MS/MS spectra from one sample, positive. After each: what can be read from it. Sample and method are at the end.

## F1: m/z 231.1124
158.0965   1.00 = C11H12N+
143.0730   0.65 = C10H9N+•
157.0868   0.24
154.0649   0.20 = C11H8N+
130.0643   0.17 = C9H8N+ indolylmethyl (quinolinium)
167.0703   0.17
144.0789   0.15
168.0802   0.14 = C12H10N+
156.0760   0.14
146.0601   0.12 = C9H8NO+
169.0800   0.12
118.0668   0.09
213.0974   0.08
155.0714   0.08
141.0689   0.07 = C11H9+
159.0946   0.07
160.0792   0.05
194.9530   0.05
Call: Tetrahydroharman-3-carboxylic acid, C13H14N2O2, [M+H]+, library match (level 2). SMILES CC1NC(C(=O)O)Cc2c1[nH]c1ccccc21 No standard was run, so an isomer is possible. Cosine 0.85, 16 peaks. RT 62 s.

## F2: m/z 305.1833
180.1013   1.00 = C10H14NO2+
245.1667   0.21
124.0769   0.18
108.0803   0.17 = C7H10N+
138.0915   0.11 = C8H12NO+
181.1046   0.10
166.0835   0.09
95.0834   0.08
120.0797   0.07 = C8H10N+
168.0999   0.06
110.0600   0.06 = C6H8NO+
231.1248   0.05
167.0871   0.05
121.0884   0.05
180.0685   0.05
134.0962   0.04 = C9H12N+
162.0890   0.04
198.8674   0.04
Call: The ion is C17H25N2O3+. Confidence 0.98. RT 163 s.

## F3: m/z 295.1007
97.0279   1.00 = C5H5O2+
115.0386   0.45 = C5H7O3+
85.0286   0.38 = C4H5O2+
127.0389   0.13 = C6H7O3+
109.0282   0.13 = C6H5O2+
145.0490   0.11 = C6H9O4+
116.0437   0.07
87.0346   0.05
133.0494   0.05 = C5H9O4+
98.0318   0.05
139.0360   0.03
98.0183   0.03
99.0386   0.03
128.0443   0.02
143.0313   0.02
181.0574   0.02
Call: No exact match. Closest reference: Trehalose, OCC1OC(OC2OC(CO)C(O)C(O)C2O)C(O)C(O)C1O ([M+H-H2O]+ 325.1129), shifted by -30.0106 (-CH2O). Ion formula C11H19O9+. Treat the relationship as a lead only. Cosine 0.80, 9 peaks. RT 190 s.

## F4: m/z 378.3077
305.2951   1.00 = C20H37N2+
332.3057   0.51 = C21H38N3+
378.3092   0.44 = C22H40N3O2+ precursor
306.2973   0.18
334.3174   0.14
333.3002   0.09
95.0599   0.07 = C5H7N2+
96.0679   0.06
240.2760   0.05
335.1643   0.05
209.1229   0.05
123.0845   0.04
303.2873   0.04
252.2690   0.04 = C17H34N+
113.9631   0.04
247.9343   0.03
149.0983   0.03
229.9238   0.03
Call: C22H40N3O2+; most likely C22H39N3O2 as [M+H]+. No structure assigned. Confidence 0.94. RT 313 s.
Structure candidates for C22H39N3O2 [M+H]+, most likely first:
- CCCCCCCCCCCCCCCC1NC(C(=O)O)Cc2[nH]cnc21 (in silico) 19%
- not listed 81%

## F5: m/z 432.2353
119.0858   1.00 = C9H11+
135.0805   0.49 = C9H11O+
107.0853   0.29 = C8H11+
137.0585   0.17 = C8H9O2+
147.1171   0.16 = C11H15+
159.1116   0.14
133.0992   0.11
177.1343   0.10
161.1358   0.10
129.0731   0.10
360.1182   0.09
120.0895   0.09
111.0410   0.08
279.2107   0.08 = C21H27+
149.1288   0.08
159.0789   0.08
135.1164   0.08 = C10H15+
129.0558   0.07
Call: The ion is C24H34NO6+. Confidence 0.96. RT 372 s.

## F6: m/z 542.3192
483.2492   1.00 = C23H41NaO7P+
104.1067   0.31 = C5H14NO+
484.2533   0.23
146.9817   0.21 = C2H5NaO4P+
337.2741   0.17 = C21H37O3+
184.0724   0.12
542.3252   0.09 = C26H50NNaO7P+ precursor
485.2554   0.05
338.2795   0.04
240.1006   0.03
439.2174   0.03
473.1945   0.03
502.3312   0.03
337.2067   0.02
Call: The ion is C26H50NNaO7P+. Confidence 0.99. RT 414 s.

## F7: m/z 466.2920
325.2734   1.00 = C20H37O3+
191.1064   0.26 = C12H15O2+
294.2787   0.24 = C19H36NO+
326.2798   0.20
151.0742   0.18 = C9H11O2+
155.0108   0.09 = C3H8O5P+
184.0769   0.08
205.1209   0.07 = C13H17O2+
295.2759   0.07
189.1598   0.06
327.0339   0.06
98.9828   0.06
93.0710   0.06
95.0863   0.05
181.0811   0.05
177.0932   0.05
167.0880   0.05
135.0828   0.05
Call: The ion is C22H45NO7P+. Likely class: Glycerophospholipids. Confidence 1.00. RT 415 s.

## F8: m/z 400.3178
149.1317   1.00 = C11H17+
135.1159   0.83 = C10H15+
323.2740   0.64 = C24H35+
359.2961   0.63
107.0853   0.52 = C8H11+
121.1008   0.51 = C9H13+
163.1477   0.46 = C12H19+
109.1002   0.46 = C8H13+
147.1154   0.45
213.1644   0.38
189.1636   0.37 = C14H21+
203.1794   0.34 = C15H23+
195.1380   0.33 = C12H19O2+
175.1474   0.30 = C13H19+
133.1019   0.29
249.1833   0.28 = C16H25O2+
95.0847   0.28 = C7H11+
161.1326   0.27 = C12H17+
Call: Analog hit: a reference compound | CC(CCC(=O)O)C1CCC2C3CCC4CC(NCC(=O)O)CCC4(C)C3CCC12C | [M+H]+ | delta -34.0055 | -H2O2. Ion C26H42NO2+, neutral C26H41NO2. The link is tentative. RT 505 s.

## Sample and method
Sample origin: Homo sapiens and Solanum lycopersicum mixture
Acquired on: maXis
Preparation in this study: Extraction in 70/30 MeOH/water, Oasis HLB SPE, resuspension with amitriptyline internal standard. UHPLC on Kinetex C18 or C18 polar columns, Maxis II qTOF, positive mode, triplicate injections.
This injection: extract: 70/30 methanol/water, SPE Oasis HLB; material: mixture of human serum (NIST SRM 1950), human fecal extracts and tomato seedling extract; serum percent: 20
Study: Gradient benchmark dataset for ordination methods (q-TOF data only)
Keywords: Non targeted LC-MS/MS, metabolomics, Benchmarking dataset, Gradient benchmarking dataset, Pyramid benchmarking dataset
MassIVE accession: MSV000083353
